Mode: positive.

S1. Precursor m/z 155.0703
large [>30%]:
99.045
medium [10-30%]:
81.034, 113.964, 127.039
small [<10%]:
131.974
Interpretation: C8H11O3+; most likely C8H10O3 as [M+H]+. No structure assigned. Confidence 0.95. Retention time: 7.9 min.
Peak assignments: 127.039: C6H7O3+ loss of C2H4 | 99.045: C5H7O2+ loss of C3H4O | 81.034: C5H5O+ loss of C3H6O2

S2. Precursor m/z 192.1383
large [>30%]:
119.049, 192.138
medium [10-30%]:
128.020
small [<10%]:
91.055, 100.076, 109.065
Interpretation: Composition C12H18NO+; not identified further. Likely class: Benzene and substituted derivatives. Confidence 1.00. Retention time: 7.9 min.
Peak assignments: 192.138: C12H18NO+ precursor | 119.049: C8H7O+ loss of C4H11N | 109.065: C7H9O+ loss of C5H9N | 100.076: C5H10NO+ loss of C7H8 | 91.055: C7H7+

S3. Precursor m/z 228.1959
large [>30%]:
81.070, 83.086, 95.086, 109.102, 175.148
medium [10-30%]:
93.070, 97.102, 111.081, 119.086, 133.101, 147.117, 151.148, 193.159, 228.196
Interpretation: Composition C13H26NO2+; not identified further. Likely class: Fatty Acyls. Confidence 1.00. Retention time: 8.1 min.
Peak assignments: 228.196: C13H26NO2+ precursor | 193.159: C13H21O+ loss of H2O + NH3 | 175.148: C13H19+ loss of 2 H2O + NH3 | 151.148: C11H19+ loss of C2H7NO2 | 147.117: C11H15+ loss of C2H11NO2 | 133.101: C10H13+ loss of C3H13NO2 | 119.086: C9H11+ | 111.081: C7H11O+ | 109.102: C8H13+ | 97.102: C7H13+ | 95.086: C7H11+ | 93.070: C7H9+ | 83.086: C6H11+ | 81.070: C6H9+

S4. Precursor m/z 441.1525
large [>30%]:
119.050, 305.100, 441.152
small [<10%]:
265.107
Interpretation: C22H26NaO8+; most likely C22H26O8 as [M+Na]+. No structure assigned. Confidence 0.97. Retention time: 8.2 min.
Peak assignments: 441.152: C22H26NaO8+ precursor | 305.100: C14H18NaO6+ | 265.107: C14H17O5+ | 119.050: C8H7O+

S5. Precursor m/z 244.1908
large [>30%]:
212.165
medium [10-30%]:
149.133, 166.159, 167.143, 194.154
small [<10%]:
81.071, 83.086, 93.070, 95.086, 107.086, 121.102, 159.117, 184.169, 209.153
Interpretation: C13H26NO3+; most likely C13H25NO3 as [M+H]+. No structure assigned. Likely class: Fatty Acyls. Confidence 1.00. Retention time: 8.2 min.
Peak assignments: 212.165: C12H22NO2+ loss of CH4O | 209.153: C13H21O2+ loss of H2O + NH3 | 194.154: C12H20NO+ loss of CH6O2 | 184.169: C11H22NO+ loss of C2H4O2 | 167.143: C11H19O+ loss of C2H7NO2 | 166.159: C11H20N+ loss of C2H6O3 | 159.117: C12H15+ loss of CH11NO3 | 149.133: C11H17+ loss of C2H9NO3 | 121.102: C9H13+ | 107.086: C8H11+ | 95.086: C7H11+ | 93.070: C7H9+ | 83.086: C6H11+ | 81.071: C6H9+

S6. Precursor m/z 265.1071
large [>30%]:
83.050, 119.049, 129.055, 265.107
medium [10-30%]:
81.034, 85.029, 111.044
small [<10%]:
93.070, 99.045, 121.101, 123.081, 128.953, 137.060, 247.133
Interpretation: Composition C14H17O5+; not identified further. Confidence 1.00. Retention time: 8.3 min.
Peak assignments: 265.107: C14H17O5+ precursor | 137.060: C8H9O2+ | 129.055: C6H9O3+ | 123.081: C8H11O+ | 121.101: C9H13+ | 119.049: C8H7O+ | 111.044: C6H7O2+ | 99.045: C5H7O2+ | 93.070: C7H9+ | 85.029: C4H5O2+ | 83.050: C5H7O+ | 81.034: C5H5O+

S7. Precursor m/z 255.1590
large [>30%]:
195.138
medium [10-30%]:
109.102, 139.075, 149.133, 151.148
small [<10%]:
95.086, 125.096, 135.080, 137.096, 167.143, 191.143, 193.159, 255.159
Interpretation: C14H23O4+; most likely C14H22O4 as [M+H]+. No structure assigned. Confidence 0.91. Retention time: 8.3 min.
Peak assignments: 255.159: C14H23O4+ precursor | 195.138: C12H19O2+ loss of C2H4O2 | 193.159: C13H21O+ loss of CH2O3 | 191.143: C13H19O+ loss of CH2O2 + H2O | 167.143: C11H19O+ loss of C3H4O3 | 151.148: C11H19+ | 149.133: C11H17+ | 139.075: C8H11O2+ | 137.096: C9H13O+ | 135.080: C9H11O+ | 125.096: C8H13O+ | 109.102: C8H13+ | 95.086: C7H11+

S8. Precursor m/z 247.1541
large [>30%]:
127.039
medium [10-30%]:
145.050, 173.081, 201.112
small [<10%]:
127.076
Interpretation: C12H23O5+; most likely C12H22O5 as [M+H]+. No structure assigned. Confidence 0.98. Retention time: 8.4 min.
Peak assignments: 201.112: C10H17O4+ loss of C2H6O | 173.081: C8H13O4+ loss of C4H10O | 145.050: C6H9O4+ | 127.076: C7H11O2+ | 127.039: C6H7O3+

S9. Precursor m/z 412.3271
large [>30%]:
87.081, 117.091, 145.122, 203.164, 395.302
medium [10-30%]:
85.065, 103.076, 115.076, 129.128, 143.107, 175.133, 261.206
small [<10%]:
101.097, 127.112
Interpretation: C20H46NO7+; most likely C20H42O7 as [M+NH4]+. No structure assigned. Likely class: Organooxygen compounds. Confidence 0.98. Retention time: 8.4 min.
Possible structures for C20H42O7 [M+NH4]+ (probability): CCOCC(C)OCC(C)OCC(C)OCC(C)OCC(C)OCC(C)O 0.18 | CCOC(C)COC(C)COC(C)COC(C)COC(C)COC(C)CO 0.03 | not listed 0.79
Peak assignments: 395.302: C20H43O7+ loss of NH3 | 203.164: C11H23O3+ | 175.133: C9H19O3+ | 145.122: C8H17O2+ | 143.107: C8H15O2+ | 129.128: C8H17O+ | 127.112: C8H15O+ | 117.091: C6H13O2+ | 115.076: C6H11O2+ | 103.076: C5H11O2+ | 101.097: C6H13O+ | 87.081: C5H11O+ | 85.065: C5H9O+

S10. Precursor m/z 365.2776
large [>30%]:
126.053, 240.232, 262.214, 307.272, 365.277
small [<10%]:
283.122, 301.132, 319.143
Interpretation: [M+Na]+ of C19H38N2O3: Lauramidopropyl betaine, CCCCCCCCCCCC(=O)NCCC[N+](C)(C)CC(=O)[O-], or an isomer much like it. Likely class: Carboxylic acids and derivatives. Confidence 0.94. Retention time: 8.5 min.
Possible structures for C19H38N2O3 [M+Na]+ (probability): Lauramidopropyl betaine, CCCCCCCCCCCC(=O)NCCC[N+](C)(C)CC(=O)[O-] 0.94 | not listed 0.06
Peak assignments: 365.277: C19H38N2NaO3+ precursor | 307.272: C17H36N2NaO+ loss of C2H2O2 | 262.214: C15H29NNaO+ | 240.232: C15H30NO+ | 126.053: C4H9NNaO2+

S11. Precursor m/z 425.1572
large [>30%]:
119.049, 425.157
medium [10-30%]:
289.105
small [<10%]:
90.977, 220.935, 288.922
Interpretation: C22H26NaO7+; most likely C22H26O7 as [M+Na]+. No structure assigned. Likely class: Benzene and substituted derivatives. Confidence 0.98. Retention time: 8.6 min.
Peak assignments: 425.157: C22H26NaO7+ precursor | 289.105: C14H18NaO5+ | 119.049: C8H7O+

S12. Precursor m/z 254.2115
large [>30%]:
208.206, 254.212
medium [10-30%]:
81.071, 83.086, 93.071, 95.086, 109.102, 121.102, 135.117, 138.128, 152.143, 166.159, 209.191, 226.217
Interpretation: Composition C15H28NO2+; not identified further. Confidence 0.99. Retention time: 8.8 min.
Peak assignments: 254.212: C15H28NO2+ precursor | 226.217: C14H28NO+ loss of CO | 209.191: C14H25O+ loss of CH3NO | 208.206: C14H26N+ loss of CH2O2 | 166.159: C11H20N+ loss of C4H8O2 | 152.143: C10H18N+ | 138.128: C9H16N+ | 135.117: C10H15+ | 121.102: C9H13+ | 109.102: C8H13+ | 95.086: C7H11+ | 93.071: C7H9+ | 83.086: C6H11+ | 81.071: C6H9+

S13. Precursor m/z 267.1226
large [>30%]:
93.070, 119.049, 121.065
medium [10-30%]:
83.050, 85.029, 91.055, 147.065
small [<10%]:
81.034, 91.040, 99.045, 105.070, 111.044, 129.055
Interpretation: Composition C14H19O5+; not identified further. Confidence 1.00. Retention time: 8.9 min.
Possible structures for C14H20O6 [M+H-H2O]+ (probability): Cc1ccc(C2OC(CO)C(O)C(C(O)CO)O2)cc1 0.06 | Cc1ccc(C2OCC(O)C(C(O)C(O)CO)O2)cc1 0.06 | not listed 0.88
Peak assignments: 147.065: C6H11O4+ | 129.055: C6H9O3+ | 121.065: C8H9O+ | 119.049: C8H7O+ | 111.044: C6H7O2+ | 105.070: C8H9+ | 99.045: C5H7O2+ | 93.070: C7H9+ | 91.055: C7H7+ | 91.040: C3H7O3+ | 85.029: C4H5O2+ | 83.050: C5H7O+ | 81.034: C5H5O+

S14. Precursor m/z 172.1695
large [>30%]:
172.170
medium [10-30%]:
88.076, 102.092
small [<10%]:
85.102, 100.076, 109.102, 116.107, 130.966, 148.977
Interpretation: C10H22NO+; most likely C10H21NO as [M+H]+. No structure assigned. Confidence 0.99. Retention time: 9.0 min.
Possible structures for C10H21NO [M+H]+ (probability): Decanamide, CCCCCCCCCC(N)=O 0.12 | N,N-Dimethyloctanamide, CCCCCCCC(=O)N(C)C 0.07 | not listed 0.81
Peak assignments: 172.170: C10H22NO+ precursor | 116.107: C6H14NO+ loss of C4H8 | 109.102: C8H13+ loss of C2H9NO | 102.092: C5H12NO+ loss of C5H10 | 100.076: C5H10NO+ loss of C5H12 | 88.076: C4H10NO+ loss of C6H12 | 85.102: C6H13+ loss of C4H9NO

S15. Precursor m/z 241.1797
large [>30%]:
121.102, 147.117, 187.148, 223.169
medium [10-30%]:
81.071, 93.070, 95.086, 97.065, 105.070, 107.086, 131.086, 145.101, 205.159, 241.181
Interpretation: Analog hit: FA 18:2;O | [M+H]+ | delta -56.0626 | -C4H8. Ion C14H25O3+, neutral C14H24O3. Likely change: C4H8 fewer (shorter chain). The link is tentative. Retention time: 9.0 min.
Peak assignments: 241.181: C14H25O3+ precursor | 223.169: C14H23O2+ loss of H2O | 205.159: C14H21O+ loss of 2 H2O | 187.148: C14H19+ loss of 3 H2O | 147.117: C11H15+ loss of C3H10O3 | 145.101: C11H13+ loss of C3H12O3 | 131.086: C10H11+ | 121.102: C9H13+ | 107.086: C8H11+ | 105.070: C8H9+ | 97.065: C6H9O+ | 95.086: C7H11+ | 93.070: C7H9+ | 81.071: C6H9+

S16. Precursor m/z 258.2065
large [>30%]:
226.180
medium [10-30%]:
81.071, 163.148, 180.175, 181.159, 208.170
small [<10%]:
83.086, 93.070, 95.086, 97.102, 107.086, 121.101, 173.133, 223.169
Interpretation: Composition C14H28NO3+; not identified further. Likely class: Fatty Acyls. Confidence 1.00. Retention time: 9.0 min.
Peak assignments: 226.180: C13H24NO2+ loss of CH4O | 223.169: C14H23O2+ loss of H2O + NH3 | 208.170: C13H22NO+ loss of CH6O2 | 181.159: C12H21O+ loss of C2H7NO2 | 180.175: C12H22N+ loss of C2H6O3 | 173.133: C13H17+ loss of CH11NO3 | 163.148: C12H19+ loss of C2H9NO3 | 121.101: C9H13+ | 107.086: C8H11+ | 97.102: C7H13+ | 95.086: C7H11+ | 93.070: C7H9+ | 83.086: C6H11+ | 81.071: C6H9+

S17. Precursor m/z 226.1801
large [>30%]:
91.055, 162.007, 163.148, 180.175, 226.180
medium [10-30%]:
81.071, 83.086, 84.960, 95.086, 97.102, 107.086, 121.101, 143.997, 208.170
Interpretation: Composition C13H24NO2+; not identified further. Confidence 1.00. Retention time: 9.1 min.
Possible structures (probability): 13-amino-13-oxotridecanoic acid, NC(=O)CCCCCCCCCCCC(=O)O as [M+H-H2O]+ (in silico) 0.07 | 12-cyanododecanoic acid, N#CCCCCCCCCCCCC(=O)O as [M+H]+ 0.04 | not listed 0.89
Peak assignments: 226.180: C13H24NO2+ precursor | 208.170: C13H22NO+ loss of H2O | 180.175: C12H22N+ loss of CH2O2 | 163.148: C12H19+ loss of CH5NO2 | 121.101: C9H13+ | 107.086: C8H11+ | 97.102: C7H13+ | 95.086: C7H11+ | 91.055: C7H7+ | 83.086: C6H11+ | 81.071: C6H9+

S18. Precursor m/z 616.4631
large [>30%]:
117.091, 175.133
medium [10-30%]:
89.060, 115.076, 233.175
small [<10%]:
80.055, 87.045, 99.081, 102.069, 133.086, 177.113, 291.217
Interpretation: [M+NH4]+ of C30H62O11: PPG (10), CC(O)COC(C)COC(C)COC(C)COC(C)COC(C)COC(C)COC(C)COC(C)COC(C)CO, or an isomer much like it. Likely class: Organooxygen compounds. Confidence 0.92. Retention time: 9.1 min.
Possible structures for C30H62O11 [M+NH4]+ (probability): PPG (10), CC(O)COC(C)COC(C)COC(C)COC(C)COC(C)COC(C)COC(C)COC(C)COC(C)CO 0.47 | CC(O)COC(C)COC(C)COC(C)COC(C)COCC(C)OCC(C)OCC(C)OCC(C)OCC(C)O 0.10 | not listed 0.43
Peak assignments: 291.217: C15H31O5+ | 233.175: C12H25O4+ | 177.113: C8H17O4+ | 175.133: C9H19O3+ | 133.086: C6H13O3+ | 117.091: C6H13O2+ | 115.076: C6H11O2+ | 99.081: C6H11O+ | 89.060: C4H9O2+ | 87.045: C4H7O2+

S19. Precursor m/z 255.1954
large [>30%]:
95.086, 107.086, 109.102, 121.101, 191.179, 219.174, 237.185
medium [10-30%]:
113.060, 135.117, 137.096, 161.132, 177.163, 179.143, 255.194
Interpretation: Composition C15H27O3+; not identified further. Confidence 1.00. Retention time: 9.2 min.
Peak assignments: 255.194: C15H27O3+ precursor | 237.185: C15H25O2+ loss of H2O | 219.174: C15H23O+ loss of 2 H2O | 191.179: C14H23+ loss of CH2O2 + H2O | 179.143: C12H19O+ loss of C3H8O2 | 177.163: C13H21+ loss of C2H6O3 | 161.132: C12H17+ loss of C3H10O3 | 137.096: C9H13O+ | 135.117: C10H15+ | 121.101: C9H13+ | 113.060: C6H9O2+ | 109.102: C8H13+ | 107.086: C8H11+ | 95.086: C7H11+

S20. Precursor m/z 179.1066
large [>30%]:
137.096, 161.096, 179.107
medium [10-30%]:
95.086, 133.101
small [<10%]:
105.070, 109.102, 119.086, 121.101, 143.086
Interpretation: C11H15O2+; most likely C11H14O2 as [M+H]+. No structure assigned. Likely class: Organooxygen compounds. Confidence 0.82. Retention time: 9.3 min.
Possible structures for C11H14O2 [M+H]+ (probability): 3-acetyl-2,4,4-trimethylcyclohexa-2,5-dien-1-one, CC(=O)C1=C(C)C(=O)C=CC1(C)C 0.16 | 2,6-dimethyl-6-(2-oxopropyl)cyclohexa-2,4-dien-1-one, CC(=O)CC1(C)C=CC=C(C)C1=O 0.10 | 5-acetyl-4,6,6-trimethylcyclohexa-2,4-dien-1-one, CC(=O)C1=C(C)C=CC(=O)C1(C)C 0.07 | not listed 0.67
Peak assignments: 179.107: C11H15O2+ precursor | 161.096: C11H13O+ loss of H2O | 143.086: C11H11+ loss of 2 H2O | 137.096: C9H13O+ loss of C2H2O | 133.101: C10H13+ loss of CH2O2 | 121.101: C9H13+ loss of C2H2O2 | 119.086: C9H11+ loss of C2H4O2 | 109.102: C8H13+ loss of C3H2O2 | 105.070: C8H9+ loss of C3H6O2 | 95.086: C7H11+ loss of C4H4O2

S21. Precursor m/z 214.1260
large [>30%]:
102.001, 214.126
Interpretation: Best structure, with high confidence: Octhilinone, CCCCCCCCn1sccc1=O (C11H19NOS, [M+H]+). Confidence 0.93. Retention time: 9.4 min.
Possible structures for C11H19NOS [M+H]+ (probability): Octhilinone, CCCCCCCCn1sccc1=O 0.93 | 2-octoxy-1,3-thiazole, CCCCCCCCOc1nccs1 0.03 | not listed 0.04
Peak assignments: 214.126: C11H20NOS+ precursor | 102.001: C3H4NOS+

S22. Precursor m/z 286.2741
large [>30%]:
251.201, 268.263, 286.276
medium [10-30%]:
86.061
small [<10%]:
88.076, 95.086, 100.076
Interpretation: Composition C17H36NO2+; not identified further. Confidence 1.00. Retention time: 9.5 min.
Peak assignments: 286.276: C17H36NO2+ precursor | 268.263: C17H34NO+ loss of H2O | 100.076: C5H10NO+ | 95.086: C7H11+ | 88.076: C4H10NO+ | 86.061: C4H8NO+

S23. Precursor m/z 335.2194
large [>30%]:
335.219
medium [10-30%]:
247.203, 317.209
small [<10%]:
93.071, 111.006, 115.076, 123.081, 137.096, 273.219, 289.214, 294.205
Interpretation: C18H32NaO4+; most likely C18H32O4 as [M+Na]+. No structure assigned. Confidence 0.96. Retention time: 9.6 min.
Peak assignments: 335.219: C18H32NaO4+ precursor | 317.209: C18H30NaO3+ loss of H2O | 289.214: C17H30NaO2+ loss of CH2O2 | 273.219: C17H30NaO+ loss of CH2O3 | 247.203: C15H28NaO+ loss of C3H4O3 | 137.096: C9H13O+ | 123.081: C8H11O+ | 115.076: C6H11O2+ | 111.006: C3H4NaO3+ | 93.071: C7H9+

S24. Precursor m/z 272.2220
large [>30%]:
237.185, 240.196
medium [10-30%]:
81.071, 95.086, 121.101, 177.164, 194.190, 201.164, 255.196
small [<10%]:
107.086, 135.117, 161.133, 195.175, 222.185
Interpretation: Composition C15H30NO3+; not identified further. Confidence 1.00. Retention time: 9.6 min.
Peak assignments: 255.196: C15H27O3+ loss of NH3 | 240.196: C14H26NO2+ loss of CH4O | 237.185: C15H25O2+ loss of H2O + NH3 | 222.185: C14H24NO+ loss of CH6O2 | 201.164: C15H21+ loss of H9NO3 | 195.175: C13H23O+ loss of C2H7NO2 | 194.190: C13H24N+ loss of C2H6O3 | 177.164: C13H21+ loss of C2H9NO3 | 161.133: C12H17+ | 135.117: C10H15+ | 121.101: C9H13+ | 107.086: C8H11+ | 95.086: C7H11+ | 81.071: C6H9+

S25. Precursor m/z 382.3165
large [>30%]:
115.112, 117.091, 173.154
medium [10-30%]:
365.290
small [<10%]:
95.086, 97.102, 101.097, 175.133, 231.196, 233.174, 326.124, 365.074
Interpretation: C19H44NO6+; most likely C19H40O6 as [M+NH4]+. No structure assigned. Likely class: Organooxygen compounds. Confidence 0.98. Retention time: 9.6 min.
Possible structures for C19H40O6 [M+NH4]+ (probability): 5,8,11,14-tetramethyl-4,7,10,13,16-pentaoxaicosan-2-ol, CCCCOCC(C)OCC(C)OCC(C)OCC(C)OCC(C)O 0.47 | CCCCOC(C)COC(C)COC(C)COC(C)COC(C)CO 0.11 | CC(C)COC(C)COC(C)COC(C)COC(C)COC(C)CO 0.09 | not listed 0.33
Peak assignments: 175.133: C9H19O3+ | 173.154: C10H21O2+ | 117.091: C6H13O2+ | 115.112: C7H15O+ | 101.097: C6H13O+ | 97.102: C7H13+ | 95.086: C7H11+

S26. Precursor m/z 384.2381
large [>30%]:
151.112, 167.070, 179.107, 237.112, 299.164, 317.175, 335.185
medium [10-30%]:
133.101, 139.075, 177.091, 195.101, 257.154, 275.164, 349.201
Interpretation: C20H34NO6+; most likely C20H30O6 as [M+NH4]+. No structure assigned. Confidence 1.00. Retention time: 9.7 min.
Peak assignments: 349.201: C20H29O5+ loss of H2O + NH3 | 317.175: C19H25O4+ loss of CH9NO2 | 299.164: C19H23O3+ loss of CH11NO3 | 275.164: C17H23O3+ | 257.154: C17H21O2+ | 237.112: C13H17O4+ | 195.101: C11H15O3+ | 179.107: C11H15O2+ | 177.091: C11H13O2+ | 167.070: C9H11O3+ | 151.112: C10H15O+ | 139.075: C8H11O2+ | 133.101: C10H13+

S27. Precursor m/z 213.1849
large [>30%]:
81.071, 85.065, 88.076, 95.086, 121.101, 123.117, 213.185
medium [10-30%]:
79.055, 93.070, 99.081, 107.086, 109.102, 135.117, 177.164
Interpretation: C13H25O2+; most likely C13H24O2 as [M+H]+. No structure assigned. Confidence 0.93. Retention time: 9.7 min.
Peak assignments: 213.185: C13H25O2+ precursor | 177.164: C13H21+ loss of 2 H2O | 135.117: C10H15+ loss of C3H10O2 | 123.117: C9H15+ loss of C4H10O2 | 109.102: C8H13+ | 107.086: C8H11+ | 99.081: C6H11O+ | 95.086: C7H11+ | 93.070: C7H9+ | 85.065: C5H9O+ | 81.071: C6H9+ | 79.055: C6H7+

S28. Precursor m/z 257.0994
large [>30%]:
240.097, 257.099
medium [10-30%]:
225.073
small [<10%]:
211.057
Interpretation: C16H17OS+; most likely C16H16OS as [M+H]+. No structure assigned. Confidence 0.90. Retention time: 9.7 min.
Possible structures for C16H16OS [M+H]+ (probability): 3-ethyl-8-methyl-6H-benzo[c]thiochromene 5-oxide, CCc1ccc2c(c1)S(=O)Cc1cc(C)ccc1-2 0.04 | 2,9,9-trimethylthioxanthene 10-oxide, Cc1ccc2c(c1)C(C)(C)c1ccccc1S2=O 0.03 | CCc1ccc2c(c1)S(=O)c1cc(CC)ccc1-2 (in silico) 0.03 | not listed 0.90
Peak assignments: 257.099: C16H17OS+ precursor | 240.097: C16H16S+• | 225.073: C15H13S+ loss of CH4O | 211.057: C14H11S+ loss of C2H6O

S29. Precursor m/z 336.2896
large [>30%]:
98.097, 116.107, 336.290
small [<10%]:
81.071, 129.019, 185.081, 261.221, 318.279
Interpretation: C21H38NO2+; most likely C21H37NO2 as [M+H]+. No structure assigned. Confidence 0.96. Retention time: 9.7 min.
Peak assignments: 336.290: C21H38NO2+ precursor | 116.107: C6H14NO+ | 98.097: C6H12N+ | 81.071: C6H9+

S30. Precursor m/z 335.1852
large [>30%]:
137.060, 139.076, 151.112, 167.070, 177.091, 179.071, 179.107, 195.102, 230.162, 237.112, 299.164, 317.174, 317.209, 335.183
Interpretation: Composition C19H27O5+; not identified further. Confidence 1.00. Possibly an in-source product of S26. Retention time: 9.7 min.
Peak assignments: 335.183: C19H27O5+ precursor | 299.164: C19H23O3+ loss of 2 H2O | 195.102: C11H15O3+ | 179.107: C11H15O2+ | 179.071: C10H11O3+ | 177.091: C11H13O2+ | 167.070: C9H11O3+ | 151.112: C10H15O+ | 139.076: C8H11O2+ | 137.060: C8H9O2+

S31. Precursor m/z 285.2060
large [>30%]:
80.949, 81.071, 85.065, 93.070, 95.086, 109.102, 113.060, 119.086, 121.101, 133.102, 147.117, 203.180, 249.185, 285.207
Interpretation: Composition C16H29O4+; not identified further. Confidence 1.00. Retention time: 9.7 min.
Peak assignments: 285.207: C16H29O4+ precursor | 249.185: C16H25O2+ loss of 2 H2O | 203.180: C15H23+ loss of CH6O4 | 147.117: C11H15+ | 133.102: C10H13+ | 121.101: C9H13+ | 119.086: C9H11+ | 113.060: C6H9O2+ | 109.102: C8H13+ | 95.086: C7H11+ | 93.070: C7H9+ | 85.065: C5H9O+ | 81.071: C6H9+

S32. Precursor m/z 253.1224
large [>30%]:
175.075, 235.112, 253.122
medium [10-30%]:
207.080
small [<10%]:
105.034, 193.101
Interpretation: C17H17O2+; most likely C17H16O2 as [M+H]+. No structure assigned. Confidence 0.99. Retention time: 9.7 min.
Peak assignments: 253.122: C17H17O2+ precursor | 235.112: C17H15O+ loss of H2O | 207.080: C15H11O+ loss of C2H6O | 193.101: C15H13+ loss of C2H4O2 | 175.075: C11H11O2+ loss of C6H6 | 105.034: C7H5O+

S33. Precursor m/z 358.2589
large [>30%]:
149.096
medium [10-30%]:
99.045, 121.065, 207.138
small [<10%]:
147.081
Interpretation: Ion formula probably C19H36NO5+. This ion alone may not settle the call. Confidence 0.65. Retention time: 9.8 min.
Peak assignments: 149.096: C10H13O+ | 147.081: C10H11O+ | 121.065: C8H9O+ | 99.045: C5H7O2+

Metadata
Instrument: Q Exactive
Study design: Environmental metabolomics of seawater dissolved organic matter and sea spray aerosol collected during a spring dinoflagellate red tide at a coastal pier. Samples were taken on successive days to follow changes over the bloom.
Sample metadata: method: positive mode; run type: blank
Dataset: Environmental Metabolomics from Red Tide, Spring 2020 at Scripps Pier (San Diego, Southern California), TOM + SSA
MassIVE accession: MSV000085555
